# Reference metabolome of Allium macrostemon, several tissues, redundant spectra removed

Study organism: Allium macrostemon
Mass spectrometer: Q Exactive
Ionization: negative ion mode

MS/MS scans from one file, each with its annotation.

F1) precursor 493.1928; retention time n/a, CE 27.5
strong (>30%): 57.0345 [C3H5O-] 59.0138 [C2H3O2-] 99.0452 [C5H7O2-]
medium (5-30%): 71.0138 [C3H3O2-] 101.0244 [C4H5O3-] 125.0244 [C6H5O3-]
weak (<5%): 61.9883 73.0295 81.0348 85.0295 100.0487 143.0350 161.0454 174.0171
ID: The ion is C21H33O13-. (p = 0.99)

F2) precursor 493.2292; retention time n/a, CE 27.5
strong (>30%): 57.0345 [C3H5O-] 59.0138 [C2H3O2-] 71.0138 [C3H3O2-] 85.0295 [C4H5O2-] 99.0452 [C5H7O2-] 101.0244 [C4H5O3-] 112.9882 [C4HO4-] 113.0245 [C5H5O3-] 125.0244 [C6H5O3-] 173.0092 [C6H5O6-] 174.0170 [C6H6O6-•]
medium (5-30%): 61.9883 89.0245 [C3H5O3-] 142.9986 [C5H3O5-]
ID: The ion is C22H37O12-. (p = 0.99)

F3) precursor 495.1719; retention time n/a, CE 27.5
strong (>30%): 57.0345 [C3H5O-] 59.0138 [C2H3O2-] 99.0452 [C5H7O2-] 125.0244 [C6H5O3-]
medium (5-30%): 71.0137 [C3H3O2-] 85.0296 [C4H5O2-] 101.0245 [C4H5O3-] 113.0244 [C5H5O3-] 265.1279 307.1404 [C13H23O8- (loss of C7H8O6)]
weak (<5%): 61.9883 89.0244 161.0452 [C6H9O5-] 407.0956
ID: Likely formula C20H32O14 ([M-H]-, ion C20H31O14-). Likely class: Saccharolipids. (p = 0.96)

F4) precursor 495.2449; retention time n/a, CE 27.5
strong (>30%): 59.0138 [C2H3O2-] 71.0139 [C3H3O2-] 101.0245 [C4H5O3-] 289.1657 [C14H25O6-] 435.2235 [C20H35O10- (loss of C2H4O2)]
medium (5-30%): 73.0295 [C3H5O2-] 83.0139 [C4H3O2-] 85.0296 [C4H5O2-] 89.0244 [C3H5O3-] 99.0088 [C4H3O3-] 113.0246 [C5H5O3-] 125.0245 [C6H5O3-] 161.0456 [C6H9O5-] 436.2260
ID: Likely formula C20H36O10 ([M+CH3COO]-, ion C22H39O12-). (p = 0.81).
Structure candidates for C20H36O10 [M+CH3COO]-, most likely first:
- C=CC(CCCCC)OC1OC(COC2OC(C)C(O)C(O)C2O)C(O)C(O)C1O 24%
- none of these 76%

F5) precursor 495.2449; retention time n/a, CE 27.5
strong (>30%): 59.0138 [C2H3O2-] 71.0139 [C3H3O2-] 89.0245 [C3H5O3-] 101.0245 [C4H5O3-] 163.0613 [C6H11O5-] 435.2232 [C20H35O10- (loss of C2H4O2)]
medium (5-30%): 61.9883 73.0295 [C3H5O2-] 85.0296 [C4H5O2-] 103.0402 [C4H7O3-] 113.0246 [C5H5O3-] 119.0350 [C4H7O4-] 143.0351 [C6H7O4-] 205.0717 [C8H13O6-]
ID: The ion is C22H39O12-. (p = 1.00)

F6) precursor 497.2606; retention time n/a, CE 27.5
strong (>30%): 59.0138 [C2H3O2-] 71.0139 [C3H3O2-] 101.0245 [C4H5O3-] 291.1813 [C14H27O6-] 437.2392 [C20H37O10- (loss of C2H4O2)]
medium (5-30%): 61.9883 73.0296 [C3H5O2-] 83.0140 [C4H3O2-] 85.0295 [C4H5O2-] 113.0242 [C5H5O3-] 142.9992 [C5H3O5-] 143.0462 161.0456 [C6H9O5-] 438.2406
ID: The ion is C22H41O12-. Likely class: Fatty Acyls. (p = 0.98)

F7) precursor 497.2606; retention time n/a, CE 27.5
strong (>30%): 59.0138 [C2H3O2-] 71.0138 [C3H3O2-] 101.0244 [C4H5O3-] 291.1812 [C14H27O6-] 437.2391 [C20H37O10- (loss of C2H4O2)]
medium (5-30%): 61.9883 73.0295 [C3H5O2-] 83.0138 [C4H3O2-] 85.0296 [C4H5O2-] 99.0090 [C4H3O3-] 113.0248 [C5H5O3-] 125.0244 [C6H5O3-] 161.0456 [C6H9O5-] 438.2449
ID: The ion is C22H41O12-. Likely class: Fatty Acyls. (p = 0.98)

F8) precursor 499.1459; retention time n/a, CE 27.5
strong (>30%): 57.0345 [C3H5O-] 59.0138 [C2H3O2-] 99.0453 [C5H7O2-] 125.0246 [C6H5O3-]
medium (5-30%): 101.0245 [C4H5O3-]
weak (<5%): 60.0170 65.0804 81.0347 85.0295 100.0486 155.0117 161.0449 199.0104
ID: Likely formula C22H28O13 ([M-H]-, ion C22H27O13-). (p = 0.97)
